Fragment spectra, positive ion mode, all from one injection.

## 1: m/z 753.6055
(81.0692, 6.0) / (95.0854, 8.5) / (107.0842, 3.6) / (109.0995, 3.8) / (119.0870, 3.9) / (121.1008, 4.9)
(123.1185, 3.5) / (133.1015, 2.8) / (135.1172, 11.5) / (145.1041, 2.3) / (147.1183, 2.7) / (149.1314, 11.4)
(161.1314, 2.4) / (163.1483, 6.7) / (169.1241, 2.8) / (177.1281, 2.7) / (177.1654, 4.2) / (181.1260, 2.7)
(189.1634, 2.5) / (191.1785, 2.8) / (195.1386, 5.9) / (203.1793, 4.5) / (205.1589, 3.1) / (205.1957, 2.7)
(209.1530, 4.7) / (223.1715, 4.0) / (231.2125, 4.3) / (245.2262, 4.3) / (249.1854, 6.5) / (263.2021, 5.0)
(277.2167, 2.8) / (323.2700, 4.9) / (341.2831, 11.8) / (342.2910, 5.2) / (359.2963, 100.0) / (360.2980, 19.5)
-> Composition C48H81O6+; not identified further. Confidence 1.00. It comes off at 5.2 min.
Assigned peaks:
81.0692 C6H9+
95.0854 C7H11+
121.1008 C9H13+
135.1172 C10H15+
149.1314 C11H17+
163.1483 C12H19+
195.1386 C12H19O2+
203.1793 C15H23+
209.1530 C13H21O2+
245.2262 C18H29+
249.1854 C16H25O2+
341.2831 C24H37O+
359.2963 C24H39O2+

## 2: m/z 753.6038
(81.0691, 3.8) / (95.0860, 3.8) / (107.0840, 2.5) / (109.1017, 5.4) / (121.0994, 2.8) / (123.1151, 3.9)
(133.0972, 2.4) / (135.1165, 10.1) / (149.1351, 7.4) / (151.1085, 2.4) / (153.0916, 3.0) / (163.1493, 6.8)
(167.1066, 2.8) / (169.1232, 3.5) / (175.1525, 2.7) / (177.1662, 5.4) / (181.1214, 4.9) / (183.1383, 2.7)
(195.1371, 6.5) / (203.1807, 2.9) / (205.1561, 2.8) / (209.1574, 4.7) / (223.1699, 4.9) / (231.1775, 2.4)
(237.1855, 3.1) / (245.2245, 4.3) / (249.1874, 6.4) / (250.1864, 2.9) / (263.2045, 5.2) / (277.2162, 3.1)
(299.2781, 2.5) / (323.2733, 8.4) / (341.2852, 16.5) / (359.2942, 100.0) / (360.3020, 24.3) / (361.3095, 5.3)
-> Composition C48H81O6+; not identified further. Likely class: Steroids and steroid derivatives. Confidence 1.00. It comes off at 5.2 min.
Assigned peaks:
109.1017 C8H13+
135.1165 C10H15+
181.1214 C11H17O2+
195.1371 C12H19O2+
223.1699 C14H23O2+
245.2245 C18H29+
323.2733 C24H35+
341.2852 C24H37O+
359.2942 C24H39O2+
360.3020 C24H40O2+•
361.3095 C24H41O2+

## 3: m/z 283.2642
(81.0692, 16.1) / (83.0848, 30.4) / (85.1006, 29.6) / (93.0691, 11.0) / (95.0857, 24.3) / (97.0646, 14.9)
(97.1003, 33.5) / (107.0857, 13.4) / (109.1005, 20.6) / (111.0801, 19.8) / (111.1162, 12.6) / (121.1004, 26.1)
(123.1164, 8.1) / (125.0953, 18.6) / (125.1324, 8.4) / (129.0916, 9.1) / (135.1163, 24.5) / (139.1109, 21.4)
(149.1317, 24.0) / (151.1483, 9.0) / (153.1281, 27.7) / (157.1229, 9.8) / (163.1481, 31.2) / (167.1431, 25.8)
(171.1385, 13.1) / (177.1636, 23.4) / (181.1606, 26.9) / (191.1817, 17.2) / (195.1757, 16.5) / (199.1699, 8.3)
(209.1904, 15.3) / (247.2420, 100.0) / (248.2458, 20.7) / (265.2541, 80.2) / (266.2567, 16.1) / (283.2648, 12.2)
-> Composition C18H35O2+; not identified further. Confidence 1.00. It comes off at 5.4 min.
Assigned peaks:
81.0692 C6H9+
83.0848 C6H11+
85.1006 C6H13+
93.0691 C7H9+
95.0857 C7H11+
97.0646 C6H9O+
97.1003 C7H13+
107.0857 C8H11+
109.1005 C8H13+
111.0801 C7H11O+
111.1162 C8H15+
121.1004 C9H13+
123.1164 C9H15+
125.0953 C8H13O+
125.1324 C9H17+
129.0916 C7H13O2+
135.1163 C10H15+
139.1109 C9H15O+
149.1317 C11H17+
151.1483 C11H19+
153.1281 C10H17O+
157.1229 C9H17O2+
167.1431 C11H19O+
171.1385 C10H19O2+
199.1699 C12H23O2+
209.1904 C14H25O+
247.2420 C18H31+
265.2541 C18H33O+
283.2648 C18H35O2+ (precursor)

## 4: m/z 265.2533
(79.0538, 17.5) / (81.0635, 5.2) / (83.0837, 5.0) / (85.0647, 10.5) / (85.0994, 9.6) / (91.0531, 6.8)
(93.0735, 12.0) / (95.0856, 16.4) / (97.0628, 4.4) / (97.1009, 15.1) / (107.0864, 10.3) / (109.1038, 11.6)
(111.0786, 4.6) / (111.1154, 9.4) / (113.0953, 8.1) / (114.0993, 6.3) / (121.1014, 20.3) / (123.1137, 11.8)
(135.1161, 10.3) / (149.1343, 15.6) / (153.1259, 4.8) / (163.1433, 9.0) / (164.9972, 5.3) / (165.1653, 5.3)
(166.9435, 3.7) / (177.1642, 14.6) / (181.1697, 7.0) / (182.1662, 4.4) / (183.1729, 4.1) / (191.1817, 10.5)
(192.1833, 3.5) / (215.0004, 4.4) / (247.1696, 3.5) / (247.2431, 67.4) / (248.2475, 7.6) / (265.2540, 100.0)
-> Composition C18H33O+; not identified further. Confidence 1.00. It comes off at 5.4 min.
Assigned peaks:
79.0538 C6H7+
85.0647 C5H9O+
91.0531 C7H7+
95.0856 C7H11+
97.1009 C7H13+
107.0864 C8H11+
113.0953 C7H13O+
121.1014 C9H13+
135.1161 C10H15+
177.1642 C13H21+
183.1729 C12H23O+
247.2431 C18H31+
265.2540 C18H33O+ (precursor)

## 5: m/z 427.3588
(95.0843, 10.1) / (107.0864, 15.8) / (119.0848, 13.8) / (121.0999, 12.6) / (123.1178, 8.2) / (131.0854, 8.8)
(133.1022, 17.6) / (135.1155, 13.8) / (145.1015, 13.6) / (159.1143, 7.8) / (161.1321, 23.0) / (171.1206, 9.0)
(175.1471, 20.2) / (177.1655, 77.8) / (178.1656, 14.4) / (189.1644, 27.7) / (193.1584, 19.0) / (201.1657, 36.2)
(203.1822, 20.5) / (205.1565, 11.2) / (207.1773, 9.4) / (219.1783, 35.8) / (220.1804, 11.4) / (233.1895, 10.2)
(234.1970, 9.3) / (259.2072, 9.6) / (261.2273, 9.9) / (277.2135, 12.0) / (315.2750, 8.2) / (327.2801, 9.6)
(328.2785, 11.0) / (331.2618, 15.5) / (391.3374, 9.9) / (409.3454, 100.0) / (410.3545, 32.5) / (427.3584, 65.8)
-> Composition C29H47O2+; not identified further. Confidence 1.00. It comes off at 5.5 min.
Assigned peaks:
107.0864 C8H11+
119.0848 C9H11+
131.0854 C10H11+
145.1015 C11H13+
161.1321 C12H17+
175.1471 C13H19+
189.1644 C14H21+
193.1584 C13H21O+
233.1895 C16H25O+
259.2072 C18H27O+
331.2618 C22H35O2+
391.3374 C29H43+
409.3454 C29H45O+
410.3545 C29H46O+•
427.3584 C29H47O2+ (precursor)

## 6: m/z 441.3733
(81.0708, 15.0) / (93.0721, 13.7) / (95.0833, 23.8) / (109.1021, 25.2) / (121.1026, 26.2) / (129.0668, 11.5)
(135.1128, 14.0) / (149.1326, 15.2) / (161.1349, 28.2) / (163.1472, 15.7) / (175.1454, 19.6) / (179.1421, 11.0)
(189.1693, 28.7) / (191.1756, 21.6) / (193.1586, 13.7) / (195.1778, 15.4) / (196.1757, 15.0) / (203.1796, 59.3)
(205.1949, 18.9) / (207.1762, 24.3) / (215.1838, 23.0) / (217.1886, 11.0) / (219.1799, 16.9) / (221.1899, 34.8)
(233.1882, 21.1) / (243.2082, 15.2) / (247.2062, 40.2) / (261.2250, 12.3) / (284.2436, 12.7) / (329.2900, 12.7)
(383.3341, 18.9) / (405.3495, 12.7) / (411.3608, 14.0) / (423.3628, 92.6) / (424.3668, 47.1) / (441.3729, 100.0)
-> Composition C30H49O2+; not identified further. Likely class: Prenol lipids. Confidence 1.00. It comes off at 5.6 min.
Assigned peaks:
81.0708 C6H9+
109.1021 C8H13+
149.1326 C11H17+
163.1472 C12H19+
179.1421 C12H19O+
193.1586 C13H21O+
203.1796 C15H23+
205.1949 C15H25+
221.1899 C15H25O+
233.1882 C16H25O+
247.2062 C17H27O+
405.3495 C30H45+
411.3608 C29H47O+
423.3628 C30H47O+
424.3668 C30H48O+•
441.3729 C30H49O2+ (precursor)

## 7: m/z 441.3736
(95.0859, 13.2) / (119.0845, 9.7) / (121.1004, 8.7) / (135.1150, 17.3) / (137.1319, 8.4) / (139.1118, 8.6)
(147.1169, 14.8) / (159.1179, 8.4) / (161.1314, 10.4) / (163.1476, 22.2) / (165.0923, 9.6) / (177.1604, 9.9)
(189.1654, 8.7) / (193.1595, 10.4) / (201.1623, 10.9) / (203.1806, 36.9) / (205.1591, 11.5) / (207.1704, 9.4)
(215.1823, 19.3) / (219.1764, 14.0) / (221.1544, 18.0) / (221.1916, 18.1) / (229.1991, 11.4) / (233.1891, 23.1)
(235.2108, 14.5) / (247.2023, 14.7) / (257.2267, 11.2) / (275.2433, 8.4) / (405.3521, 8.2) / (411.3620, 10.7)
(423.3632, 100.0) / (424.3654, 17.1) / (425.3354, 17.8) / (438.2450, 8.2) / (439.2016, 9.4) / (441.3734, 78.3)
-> Composition C30H49O2+; not identified further. Likely class: Prenol lipids. Confidence 1.00. It comes off at 5.6 min.
Assigned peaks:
95.0859 C7H11+
119.0845 C9H11+
121.1004 C9H13+
137.1319 C10H17+
139.1118 C9H15O+
147.1169 C11H15+
161.1314 C12H17+
163.1476 C12H19+
193.1595 C13H21O+
201.1623 C15H21+
203.1806 C15H23+
205.1591 C14H21O+
221.1544 C14H21O2+
233.1891 C16H25O+
257.2267 C19H29+
405.3521 C30H45+
411.3620 C29H47O+
423.3632 C30H47O+
441.3734 C30H49O2+ (precursor)

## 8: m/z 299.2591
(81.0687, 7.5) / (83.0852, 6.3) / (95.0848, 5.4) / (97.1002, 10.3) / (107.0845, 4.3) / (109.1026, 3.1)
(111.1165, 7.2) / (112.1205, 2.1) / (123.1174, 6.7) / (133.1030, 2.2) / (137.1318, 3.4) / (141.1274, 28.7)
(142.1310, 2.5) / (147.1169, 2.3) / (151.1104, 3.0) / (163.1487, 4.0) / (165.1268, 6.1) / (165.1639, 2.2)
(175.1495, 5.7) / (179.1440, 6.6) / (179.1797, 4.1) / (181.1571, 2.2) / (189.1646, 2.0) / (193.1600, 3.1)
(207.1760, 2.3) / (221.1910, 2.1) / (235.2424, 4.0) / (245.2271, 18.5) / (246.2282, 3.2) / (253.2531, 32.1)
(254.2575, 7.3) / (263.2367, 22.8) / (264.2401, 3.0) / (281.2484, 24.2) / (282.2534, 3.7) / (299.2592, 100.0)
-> Composition C18H35O3+; not identified further. Likely class: Fatty Acyls. Confidence 1.00. It comes off at 5.6 min.
Assigned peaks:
81.0687 C6H9+
83.0852 C6H11+
95.0848 C7H11+
97.1002 C7H13+
107.0845 C8H11+
111.1165 C8H15+
123.1174 C9H15+
137.1318 C10H17+
141.1274 C9H17O+
147.1169 C11H15+
163.1487 C12H19+
165.1639 C12H21+
179.1797 C13H23+
221.1910 C15H25O+
235.2424 C17H31+
245.2271 C18H29+
253.2531 C17H33O+
263.2367 C18H31O+
281.2484 C18H33O2+
299.2592 C18H35O3+ (precursor)

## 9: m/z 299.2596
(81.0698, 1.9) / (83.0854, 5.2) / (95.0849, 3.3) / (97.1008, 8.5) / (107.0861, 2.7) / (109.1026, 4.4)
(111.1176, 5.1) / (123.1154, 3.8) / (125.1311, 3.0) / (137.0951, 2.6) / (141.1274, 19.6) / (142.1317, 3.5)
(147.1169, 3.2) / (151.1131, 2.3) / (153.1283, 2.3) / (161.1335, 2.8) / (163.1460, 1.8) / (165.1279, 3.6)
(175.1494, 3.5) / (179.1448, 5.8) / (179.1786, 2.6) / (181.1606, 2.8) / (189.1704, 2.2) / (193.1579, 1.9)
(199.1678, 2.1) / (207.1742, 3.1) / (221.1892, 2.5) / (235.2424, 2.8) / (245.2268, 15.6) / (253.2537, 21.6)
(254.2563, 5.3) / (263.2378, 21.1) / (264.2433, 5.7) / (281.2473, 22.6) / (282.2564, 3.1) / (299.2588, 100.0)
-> C18H35O3+; most likely C18H34O3 as [M+H]+. No structure assigned. Confidence 0.87. It comes off at 5.7 min.
Candidates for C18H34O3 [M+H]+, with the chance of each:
0.26 10-Oxooctadecanoic acid, CCCCCCCCC(=O)CCCCCCCCC(=O)O
0.05 FA 18:1+1O, CCCCCCCCC1OC1CCCCCCCC(=O)O
0.69 none of these
Assigned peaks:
81.0698 C6H9+
83.0854 C6H11+
95.0849 C7H11+
97.1008 C7H13+
107.0861 C8H11+
111.1176 C8H15+
137.0951 C9H13O+
141.1274 C9H17O+
147.1169 C11H15+
153.1283 C10H17O+
179.1786 C13H23+
199.1678 C12H23O2+
221.1892 C15H25O+
235.2424 C17H31+
245.2268 C18H29+
253.2537 C17H33O+
263.2378 C18H31O+
281.2473 C18H33O2+
299.2588 C18H35O3+ (precursor)

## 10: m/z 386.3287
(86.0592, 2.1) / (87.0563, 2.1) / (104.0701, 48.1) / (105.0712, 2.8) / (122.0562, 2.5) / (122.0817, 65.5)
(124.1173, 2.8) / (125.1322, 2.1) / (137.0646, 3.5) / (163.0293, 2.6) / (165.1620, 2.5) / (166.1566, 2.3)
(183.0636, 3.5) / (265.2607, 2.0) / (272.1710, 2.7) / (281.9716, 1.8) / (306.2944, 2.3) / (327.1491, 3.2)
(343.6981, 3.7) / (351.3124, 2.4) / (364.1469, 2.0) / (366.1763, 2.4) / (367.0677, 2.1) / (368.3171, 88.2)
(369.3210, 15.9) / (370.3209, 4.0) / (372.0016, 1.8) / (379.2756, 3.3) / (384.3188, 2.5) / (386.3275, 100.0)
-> Composition C22H44NO4+; not identified further. Likely class: Fatty Acyls. Confidence 1.00. It comes off at 5.8 min.
Assigned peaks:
104.0701 C4H10NO2+
122.0817 C4H12NO3+
368.3171 C22H42NO3+
386.3275 C22H44NO4+ (precursor)

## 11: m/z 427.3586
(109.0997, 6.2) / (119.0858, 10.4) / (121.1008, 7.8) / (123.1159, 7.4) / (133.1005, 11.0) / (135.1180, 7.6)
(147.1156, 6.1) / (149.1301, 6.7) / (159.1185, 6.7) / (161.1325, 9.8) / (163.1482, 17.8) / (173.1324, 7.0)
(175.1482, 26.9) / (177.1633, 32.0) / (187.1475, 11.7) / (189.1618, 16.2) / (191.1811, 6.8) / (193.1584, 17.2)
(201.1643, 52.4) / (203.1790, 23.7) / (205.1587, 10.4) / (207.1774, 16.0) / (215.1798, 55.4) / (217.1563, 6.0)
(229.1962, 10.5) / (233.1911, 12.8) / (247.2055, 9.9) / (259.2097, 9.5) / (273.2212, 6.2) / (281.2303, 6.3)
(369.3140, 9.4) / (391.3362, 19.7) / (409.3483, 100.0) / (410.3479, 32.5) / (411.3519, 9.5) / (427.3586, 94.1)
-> Composition C29H47O2+; not identified further. Confidence 1.00. It comes off at 6.6 min.
Assigned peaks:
119.0858 C9H11+
121.1008 C9H13+
123.1159 C9H15+
133.1005 C10H13+
147.1156 C11H15+
161.1325 C12H17+
163.1482 C12H19+
173.1324 C13H17+
175.1482 C13H19+
177.1633 C13H21+
187.1475 C14H19+
193.1584 C13H21O+
201.1643 C15H21+
203.1790 C15H23+
205.1587 C14H21O+
215.1798 C16H23+
229.1962 C17H25+
233.1911 C16H25O+
247.2055 C17H27O+
273.2212 C19H29O+
369.3140 C26H41O+
391.3362 C29H43+
409.3483 C29H45O+
427.3586 C29H47O2+ (precursor)

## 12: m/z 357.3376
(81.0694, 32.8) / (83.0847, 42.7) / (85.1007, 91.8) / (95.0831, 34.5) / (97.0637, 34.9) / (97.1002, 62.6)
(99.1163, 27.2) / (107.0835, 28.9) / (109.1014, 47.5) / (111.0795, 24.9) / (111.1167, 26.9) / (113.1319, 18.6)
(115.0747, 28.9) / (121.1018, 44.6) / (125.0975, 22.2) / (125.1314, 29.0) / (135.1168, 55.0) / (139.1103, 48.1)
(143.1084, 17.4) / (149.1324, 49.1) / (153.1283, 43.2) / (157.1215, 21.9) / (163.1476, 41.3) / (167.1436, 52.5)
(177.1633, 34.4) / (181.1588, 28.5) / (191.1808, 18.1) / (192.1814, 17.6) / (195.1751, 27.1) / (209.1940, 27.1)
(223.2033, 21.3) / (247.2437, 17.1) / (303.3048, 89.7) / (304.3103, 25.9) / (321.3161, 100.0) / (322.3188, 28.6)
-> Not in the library, but it fragments like 16-hydroxypalmitic acid (O=C(O)CCCCCCCCCCCCCCCO) offset by +84.0939 = +C6H12. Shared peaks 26, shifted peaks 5. Ion C22H45O3+, neutral C22H44O3. Treat the relationship as a lead only. It comes off at 6.8 min.
Assigned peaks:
81.0694 C6H9+
83.0847 C6H11+
85.1007 C6H13+
97.0637 C6H9O+
97.1002 C7H13+
109.1014 C8H13+
111.0795 C7H11O+
111.1167 C8H15+
115.0747 C6H11O2+
121.1018 C9H13+
125.1314 C9H17+
135.1168 C10H15+
149.1324 C11H17+
153.1283 C10H17O+
157.1215 C9H17O2+
163.1476 C12H19+
167.1436 C11H19O+
177.1633 C13H21+
181.1588 C12H21O+
195.1751 C13H23O+
303.3048 C22H39+
321.3161 C22H41O+

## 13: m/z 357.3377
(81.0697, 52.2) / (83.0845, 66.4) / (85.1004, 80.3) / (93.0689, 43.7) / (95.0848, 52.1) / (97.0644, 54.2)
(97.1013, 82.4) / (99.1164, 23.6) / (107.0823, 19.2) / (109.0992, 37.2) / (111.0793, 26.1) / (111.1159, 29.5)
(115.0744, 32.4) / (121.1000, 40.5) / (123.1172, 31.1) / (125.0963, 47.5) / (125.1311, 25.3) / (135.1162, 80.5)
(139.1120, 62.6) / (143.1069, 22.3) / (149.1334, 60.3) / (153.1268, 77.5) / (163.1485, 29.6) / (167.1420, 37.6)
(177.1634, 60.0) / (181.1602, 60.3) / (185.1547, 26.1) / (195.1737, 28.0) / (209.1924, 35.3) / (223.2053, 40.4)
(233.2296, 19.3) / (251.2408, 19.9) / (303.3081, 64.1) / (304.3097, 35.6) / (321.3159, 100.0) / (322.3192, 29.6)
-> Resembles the [M+H]+ spectrum of FA 22:1 (m/z 339.3258); the precursor differs by +H2O. 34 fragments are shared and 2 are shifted. Ion formula C22H45O3+. The formula is firmer than the structure. It comes off at 6.8 min.
Assigned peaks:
81.0697 C6H9+
83.0845 C6H11+
85.1004 C6H13+
95.0848 C7H11+
97.0644 C6H9O+
97.1013 C7H13+
111.1159 C8H15+
115.0744 C6H11O2+
123.1172 C9H15+
125.0963 C8H13O+
135.1162 C10H15+
139.1120 C9H15O+
143.1069 C8H15O2+
149.1334 C11H17+
153.1268 C10H17O+
163.1485 C12H19+
167.1420 C11H19O+
177.1634 C13H21+
185.1547 C11H21O2+
195.1737 C13H23O+
321.3159 C22H41O+

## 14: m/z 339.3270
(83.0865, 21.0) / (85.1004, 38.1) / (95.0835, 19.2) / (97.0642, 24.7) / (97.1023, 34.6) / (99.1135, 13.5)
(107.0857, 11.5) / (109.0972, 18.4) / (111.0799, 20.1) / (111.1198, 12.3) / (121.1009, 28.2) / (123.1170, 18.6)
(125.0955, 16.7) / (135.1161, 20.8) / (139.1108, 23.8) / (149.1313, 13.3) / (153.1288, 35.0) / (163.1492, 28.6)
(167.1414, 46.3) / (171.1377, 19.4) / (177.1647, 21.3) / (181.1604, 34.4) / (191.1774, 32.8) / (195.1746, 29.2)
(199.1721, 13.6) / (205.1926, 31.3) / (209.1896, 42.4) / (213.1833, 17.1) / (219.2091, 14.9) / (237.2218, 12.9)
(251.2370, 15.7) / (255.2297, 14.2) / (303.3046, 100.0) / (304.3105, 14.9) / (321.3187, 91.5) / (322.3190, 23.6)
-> C22H43O2+; most likely C22H42O2 as [M+H]+. No structure assigned. Confidence 0.99. It comes off at 6.9 min.
Assigned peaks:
83.0865 C6H11+
85.1004 C6H13+
97.0642 C6H9O+
107.0857 C8H11+
111.0799 C7H11O+
121.1009 C9H13+
123.1170 C9H15+
125.0955 C8H13O+
135.1161 C10H15+
139.1108 C9H15O+
149.1313 C11H17+
171.1377 C10H19O2+
177.1647 C13H21+
195.1746 C13H23O+
209.1896 C14H25O+
213.1833 C13H25O2+
237.2218 C16H29O+
251.2370 C17H31O+
303.3046 C22H39+

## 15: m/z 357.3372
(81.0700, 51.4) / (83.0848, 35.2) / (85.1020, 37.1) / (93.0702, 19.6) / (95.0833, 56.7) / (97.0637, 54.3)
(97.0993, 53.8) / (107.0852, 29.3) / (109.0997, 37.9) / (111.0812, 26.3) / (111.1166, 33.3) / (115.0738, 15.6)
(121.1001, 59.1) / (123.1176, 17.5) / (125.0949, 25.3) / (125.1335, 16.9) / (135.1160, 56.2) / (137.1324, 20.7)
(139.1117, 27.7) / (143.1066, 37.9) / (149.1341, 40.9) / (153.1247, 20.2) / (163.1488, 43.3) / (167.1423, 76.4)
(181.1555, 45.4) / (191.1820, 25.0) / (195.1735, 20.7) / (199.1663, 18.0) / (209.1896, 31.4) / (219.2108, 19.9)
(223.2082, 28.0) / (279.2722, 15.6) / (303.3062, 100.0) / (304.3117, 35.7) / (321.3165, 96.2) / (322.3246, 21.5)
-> Level 3: related to the [M+H]+ ion of 16-hydroxypalmitic acid, O=C(O)CCCCCCCCCCCCCCCO, with +C6H12 (+84.0939 Da). 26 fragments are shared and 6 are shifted. That gives C22H44O3 ([M+H]+). Treat the relationship as a lead only. It comes off at 6.9 min.
Assigned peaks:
81.0700 C6H9+
83.0848 C6H11+
85.1020 C6H13+
93.0702 C7H9+
97.0637 C6H9O+
107.0852 C8H11+
111.0812 C7H11O+
111.1166 C8H15+
121.1001 C9H13+
123.1176 C9H15+
125.0949 C8H13O+
135.1160 C10H15+
137.1324 C10H17+
139.1117 C9H15O+
143.1066 C8H15O2+
163.1488 C12H19+
167.1423 C11H19O+
195.1735 C13H23O+
303.3062 C22H39+
321.3165 C22H41O+

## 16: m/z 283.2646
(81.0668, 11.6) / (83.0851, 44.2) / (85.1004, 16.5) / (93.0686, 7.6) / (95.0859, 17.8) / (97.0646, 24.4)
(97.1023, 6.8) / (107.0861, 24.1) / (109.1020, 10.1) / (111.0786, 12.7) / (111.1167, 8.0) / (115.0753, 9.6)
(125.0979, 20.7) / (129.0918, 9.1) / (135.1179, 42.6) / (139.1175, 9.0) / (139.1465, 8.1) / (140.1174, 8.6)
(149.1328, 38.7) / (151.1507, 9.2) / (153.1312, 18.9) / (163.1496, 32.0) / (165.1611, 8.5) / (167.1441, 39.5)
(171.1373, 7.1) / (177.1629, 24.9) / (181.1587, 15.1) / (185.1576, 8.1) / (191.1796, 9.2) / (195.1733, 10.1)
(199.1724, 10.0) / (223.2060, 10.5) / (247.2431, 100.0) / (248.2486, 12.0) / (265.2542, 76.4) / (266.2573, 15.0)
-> Composition C18H35O2+; not identified further. Confidence 1.00. It comes off at 7.0 min.
Assigned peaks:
83.0851 C6H11+
85.1004 C6H13+
95.0859 C7H11+
97.0646 C6H9O+
107.0861 C8H11+
109.1020 C8H13+
111.1167 C8H15+
115.0753 C6H11O2+
129.0918 C7H13O2+
149.1328 C11H17+
171.1373 C10H19O2+
181.1587 C12H21O+
195.1733 C13H23O+
223.2060 C15H27O+
247.2431 C18H31+
265.2542 C18H33O+

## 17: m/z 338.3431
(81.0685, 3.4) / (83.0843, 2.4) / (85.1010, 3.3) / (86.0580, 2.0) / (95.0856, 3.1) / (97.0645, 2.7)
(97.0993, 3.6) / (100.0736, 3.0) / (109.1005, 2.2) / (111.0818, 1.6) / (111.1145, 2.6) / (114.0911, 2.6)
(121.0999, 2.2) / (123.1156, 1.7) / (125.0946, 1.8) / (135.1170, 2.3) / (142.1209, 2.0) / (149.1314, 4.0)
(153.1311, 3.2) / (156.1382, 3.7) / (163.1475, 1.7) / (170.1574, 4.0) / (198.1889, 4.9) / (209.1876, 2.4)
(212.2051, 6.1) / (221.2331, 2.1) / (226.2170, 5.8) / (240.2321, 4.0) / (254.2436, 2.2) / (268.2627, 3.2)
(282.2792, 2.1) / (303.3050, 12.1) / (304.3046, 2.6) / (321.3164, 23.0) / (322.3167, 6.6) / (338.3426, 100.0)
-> Lipid FA 22:1 amide (C22H43NO, [M+H]+); chains and positions are not fixed. Confidence 0.93. It comes off at 7.8 min.
Assigned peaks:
83.0843 C6H11+
85.1010 C6H13+
95.0856 C7H11+
97.0645 C6H9O+
109.1005 C8H13+
114.0911 C6H12NO+
123.1156 C9H15+
135.1170 C10H15+
149.1314 C11H17+
156.1382 C9H18NO+
163.1475 C12H19+
226.2170 C14H28NO+
240.2321 C15H30NO+
268.2627 C17H34NO+
282.2792 C18H36NO+
303.3050 C22H39+
321.3164 C22H41O+
338.3426 C22H44NO+ (precursor)

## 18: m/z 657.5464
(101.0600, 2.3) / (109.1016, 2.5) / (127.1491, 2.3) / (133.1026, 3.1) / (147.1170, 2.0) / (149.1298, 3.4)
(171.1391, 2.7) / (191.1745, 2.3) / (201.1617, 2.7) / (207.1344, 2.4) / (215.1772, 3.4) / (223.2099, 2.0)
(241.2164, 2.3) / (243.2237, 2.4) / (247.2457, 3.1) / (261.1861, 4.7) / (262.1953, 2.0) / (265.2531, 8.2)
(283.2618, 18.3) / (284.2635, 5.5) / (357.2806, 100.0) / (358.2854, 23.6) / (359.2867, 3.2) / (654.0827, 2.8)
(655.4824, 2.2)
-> C42H73O5+; most likely C42H72O5 as [M+H]+. No structure assigned. Likely class: Steroids and steroid derivatives. Confidence 0.91. It comes off at 8.3 min.
Candidates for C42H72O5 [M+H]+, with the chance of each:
0.30 CCCCCCCCC=CCCCCCCCC(=O)OC1CCC2(C)C(CCC3C2CC(O)C2(C)C(C(C)CCC(=O)O)CCC32)C1
0.07 CCCCCCCCC=CCCCCCCCC(=O)OC1CCC2(C)C(C1)CC(O)C1C2CCC2(C)C(C(C)CCC(=O)O)CCC12 (in silico)
0.63 none of these
Assigned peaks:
261.1861 C17H25O2+
265.2531 C18H33O+
283.2618 C18H35O2+
357.2806 C24H37O2+
